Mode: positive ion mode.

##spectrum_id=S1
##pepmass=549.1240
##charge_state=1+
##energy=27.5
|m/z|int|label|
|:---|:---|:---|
|303.050|999|C15H11O7+|
|109.029|238|C6H5O2+|
|81.034|174|C5H5O+|
|127.039|130|C6H7O3+|
|97.029|121|C5H5O2+|
|69.034|118|C4H5O+|
|85.029|95|C4H5O2+|
|187.060|92|C8H11O5+|
|229.049|59|C13H9O4+|
|70.066|49||
|153.018|42|C7H5O4+|
|137.023|38||
|257.045|35||
Likely formula C25H24O14 ([M+H]+, ion C25H25O14+). Confidence 0.98.
Structure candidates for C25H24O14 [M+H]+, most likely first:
Quercetin 3-(3'',6''-diacetylgalactoside), CC(=O)OCC1OC(Oc2c(-c3ccc(O)c(O)c3)oc3cc(O)cc(O)c3c2=O)C(O)C(OC(C)=O)C1O, p=0.08
CC(=O)OCC1OC(Oc2c(-c3ccc(O)c(O)c3)oc3cc(O)cc(O)c3c2=O)C(O)C(O)C1OC(C)=O (in silico), p=0.07
other, p=0.85

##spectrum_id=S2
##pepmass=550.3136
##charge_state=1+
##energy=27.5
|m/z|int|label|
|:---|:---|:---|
|184.073|999|C5H15NO4P+|
|86.097|313|C5H12N+|
|125.000|211|C2H6O4P+|
|60.082|62|C3H10N+|
|550.315|51|C26H49NO9P+ (precursor)|
|104.107|39||
Ion formula C26H49NO9P+; adduct and structure open. Class: Glycerophospholipids. Confidence 0.93.

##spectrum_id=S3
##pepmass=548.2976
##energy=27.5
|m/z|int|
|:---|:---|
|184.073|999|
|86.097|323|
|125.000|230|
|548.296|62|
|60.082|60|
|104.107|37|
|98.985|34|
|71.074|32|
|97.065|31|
No confident match or formula.

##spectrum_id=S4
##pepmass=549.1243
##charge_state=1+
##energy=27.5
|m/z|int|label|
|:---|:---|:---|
|303.050|999|C15H11O7+|
|81.034|165|C5H5O+|
|109.029|117|C6H5O2+|
|127.039|90|C6H7O3+|
|85.029|65|C4H5O2+|
|69.034|50|C4H5O+|
|229.049|40|C13H9O4+|
|97.029|37|C5H5O2+|
|153.018|36|C7H5O4+|
|229.071|35|C10H13O6+|
|137.023|32|C7H5O3+|
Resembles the [M+H]+ spectrum of Quercetin 3-O-malonylglucoside (O=C(O)CC(=O)OCC1OC(Oc2c(-c3ccc(O)c(O)c3)oc3cc(O)cc(O)c3c2=O)C(O)C(O)C1O, m/z 551.1031); the precursor differs by +CH2 -O. That gives C25H24O14 ([M+H]+). The scaffold is a hypothesis.

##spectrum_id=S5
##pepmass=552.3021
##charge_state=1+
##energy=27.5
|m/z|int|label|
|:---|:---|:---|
|269.211|999|C16H29O3+|
|95.086|382|C7H11+|
|81.071|360|C6H9+|
|67.055|263|C5H7+|
|109.102|259|C8H13+|
|93.070|229|C7H9+|
|287.221|218|C16H31O4+|
|104.053|211||
|215.180|203|C16H23+|
|107.086|186|C8H11+|
|121.101|158|C9H13+|
|251.200|149|C16H27O2+|
|69.071|140|C5H9+|
|233.190|140|C16H25O+|
|133.101|134|C10H13+|
|260.106|132|C18H14NO+|
|79.055|127|C6H7+|
|91.055|120|C7H7+|
|119.086|111|C9H11+|
|85.029|108|C4H5O2+|
|55.055|103|C4H7+|
|123.117|102|C9H15+|
|135.117|100|C10H15+|
|105.070|99|C8H9+|
|148.076|92||
|151.112|91|C10H15O+|
|97.102|86|C7H13+|
|120.081|85||
|145.101|85|C11H13+|
|86.097|84||
|137.096|84|C9H13O+|
|83.086|75|C6H11+|
|70.066|74||
|56.050|72||
|131.085|71|C10H11+|
|81.034|66|C5H5O+|
Likely formula C25H42O12 ([M+NH4]+, ion C25H46NO12+). Confidence 0.98.

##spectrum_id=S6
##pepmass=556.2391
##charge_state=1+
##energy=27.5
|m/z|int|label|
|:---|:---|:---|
|131.049|999|C9H7O+|
|137.060|737|C8H9O2+|
|161.060|653|C10H9O2+|
|70.066|550||
|119.049|548|C8H7O+|
|103.055|446|C8H7+|
|91.055|397|C7H7+|
|163.075|371|C10H11O2+|
|105.070|244|C8H9+|
|133.065|234|C9H9O+|
|179.070|217|C10H11O3+|
|147.044|212|C9H7O2+|
|151.075|212|C9H11O2+|
|175.075|195|C11H11O2+|
|85.029|179|C4H5O2+|
|72.082|156||
|187.075|152|C12H11O2+|
|230.113|149||
|475.071|130||
|311.128|126||
|174.969|117||
|341.138|88||
|133.029|84|C8H5O2+|
|86.097|83||
|109.065|83|C7H9O+|
|97.029|77|C5H5O2+|
|205.086|74|C12H13O3+|
|309.111|67||
|84.081|66||
|95.049|66|C6H7O+|
|105.034|65|C7H5O+|
|339.024|64||
|132.958|63||
|162.067|62||
|121.065|61|C8H9O+|
|69.034|58|C4H5O+|
Ion formula C26H38NO12+; adduct and structure open. Confidence 1.00.

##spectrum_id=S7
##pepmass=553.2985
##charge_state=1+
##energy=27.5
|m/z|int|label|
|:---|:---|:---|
|553.298|999|C27H46NaO10+ (precursor)|
|331.100|26|C12H20NaO9+|
|317.196|24|C16H29O6+|
|203.052|20|C6H12NaO6+|
|259.080|19||
|335.207|17|C16H31O7+|
|483.220|17|C22H36NaO10+ loss of C5H10|
|201.037|14|C6H10NaO6+|
|185.042|11|C6H10NaO5+|
|83.011|10|C2H4NaO2+|
|299.186|10|C16H27O5+|
|359.132|9|C14H24NaO9+|
|415.195|8||
|67.055|6|C5H7+|
|91.055|6|C7H7+|
|133.035|6||
|455.226|6|C21H36NaO9+ loss of C6H10O|
|535.281|6||
|79.055|5|C6H7+|
|81.071|5|C6H9+|
|93.070|5|C7H9+|
|95.011|5|C3H4NaO2+|
|359.206|5|C18H31O7+|
|391.243|5||
|401.178|5|C17H30NaO9+|
Likely formula C27H46O10 ([M+Na]+, ion C27H46NaO10+). Confidence 0.97.

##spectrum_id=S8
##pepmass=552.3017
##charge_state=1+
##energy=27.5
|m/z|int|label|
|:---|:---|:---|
|175.148|999|C13H19+|
|119.086|292|C9H11+|
|133.101|282|C10H13+|
|147.044|276|C9H7O2+|
|193.159|170|C13H21O+|
|70.066|161||
|534.291|122|C25H44NO11+ loss of H2O|
|105.070|86|C8H9+|
|119.049|80|C8H7O+|
|91.055|78|C7H7+|
|69.071|69|C5H9+|
|95.086|69|C7H11+|
|109.102|58|C8H13+|
|328.212|58|C17H30NO5+|
|372.238|52|C19H34NO6+|
|85.029|51|C4H5O2+|
|147.117|48|C11H15+|
|86.097|44||
|120.081|43||
|137.096|39||
|107.086|38||
|81.071|33||
|55.055|31||
|84.081|31||
|148.047|31||
Ion formula C25H46NO12+; adduct and structure open. Confidence 1.00.

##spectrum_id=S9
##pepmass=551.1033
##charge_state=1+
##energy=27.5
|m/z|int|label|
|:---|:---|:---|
|303.050|999|C15H11O7+|
|69.034|63|C4H5O+|
|85.029|56|C4H5O2+|
|81.034|45|C5H5O+|
|87.008|44|C3H3O3+|
|127.039|44|C6H7O3+|
|153.018|44|C7H5O4+|
|229.050|44|C13H9O4+|
|159.029|35|C6H7O5+|
|137.023|32|C7H5O3+|
|257.045|31|C14H9O5+|
Neutral formula C24H22O15 ([M+H]+); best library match Quercetin 3-O-malonylglucoside, SMILES O=C(O)CC(=O)OCC1OC(Oc2c(-c3ccc(O)c(O)c3)oc3cc(O)cc(O)c3c2=O)C(O)C(O)C1O. A positional isomer or stereoisomer could give the same spectrum.

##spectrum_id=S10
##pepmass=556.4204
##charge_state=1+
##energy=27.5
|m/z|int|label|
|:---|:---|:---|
|313.273|999|C19H37O3+|
|227.128|828|C12H19O4+|
|521.383|749|C31H53O6+ loss of H2O + NH3|
|283.154|658|C15H23O5+|
|163.112|431|C11H15O+|
|135.117|366|C10H15+|
|95.086|335|C7H11+|
|57.071|313|C4H9+|
|93.071|271|C7H9+|
|71.086|240|C5H11+|
|107.086|212|C8H11+|
|145.101|203|C11H13+|
|81.070|198|C6H9+|
|79.055|192|C6H7+|
|67.055|145|C5H7+|
|83.086|130|C6H11+|
|69.071|120|C5H9+|
|55.055|115|C4H7+|
|119.086|99|C9H11+|
|181.122|96|C11H17O2+|
|133.086|92||
|71.102|90||
|85.102|90|C6H13+|
|57.034|88|C3H5O+|
|121.101|87|C9H13+|
|89.060|70||
|99.045|67|C5H7O2+|
|107.049|61|C7H7O+|
|371.227|60||
|551.891|59||
|121.065|57|C8H9O+|
|95.050|55|C6H7O+|
|109.101|47|C8H13+|
|91.054|44|C7H7+|
|443.756|43||
|544.858|42||
Likely formula C31H54O7 ([M+NH4]+, ion C31H58NO7+). Confidence 0.98.

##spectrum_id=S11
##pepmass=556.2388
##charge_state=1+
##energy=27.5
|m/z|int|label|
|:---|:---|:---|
|70.066|999||
|137.060|490|C8H9O2+|
|471.095|285||
|119.049|246|C8H7O+|
|234.989|213||
|131.049|211|C9H7O+|
|163.075|206|C10H11O2+|
|91.055|189|C7H7+|
|174.969|175||
|123.081|173|C8H11O+|
|103.055|153|C8H7+|
|84.081|152||
|85.029|147|C4H5O2+|
|105.070|145|C8H9+|
|147.044|130|C9H7O2+|
|86.097|129||
|161.060|126|C10H9O2+|
|175.075|126|C11H11O2+|
|132.958|125||
|309.112|120||
|151.076|118|C9H11O2+|
|179.070|112|C10H11O3+|
|95.050|102|C6H7O+|
|67.055|95|C5H7+|
|305.108|94|C9H21O11+|
|311.129|91||
|120.081|88||
|97.029|81|C5H5O2+|
|127.039|80|C6H7O3+|
|72.081|79||
|274.128|77|C12H20NO6+|
|112.076|74||
|158.974|74||
|119.086|71|C9H11+|
|129.102|71||
|133.065|71|C9H9O+|
Ion formula C26H38NO12+; adduct and structure open. Confidence 1.00.

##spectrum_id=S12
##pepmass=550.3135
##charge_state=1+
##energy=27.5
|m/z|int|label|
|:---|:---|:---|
|184.073|999|C5H15NO4P+|
|86.097|356|C5H12N+|
|125.000|215|C2H6O4P+|
|104.107|101|C5H14NO+|
|60.082|75|C3H10N+|
|71.074|36||
Ion formula C26H49NO9P+; adduct and structure open. Confidence 0.93.

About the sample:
Study organism: Vachellia farnesiana
MS platform: Q Exactive
Title: Reference metabolome of Vachellia farnesiana, several tissues, redundant spectra removed
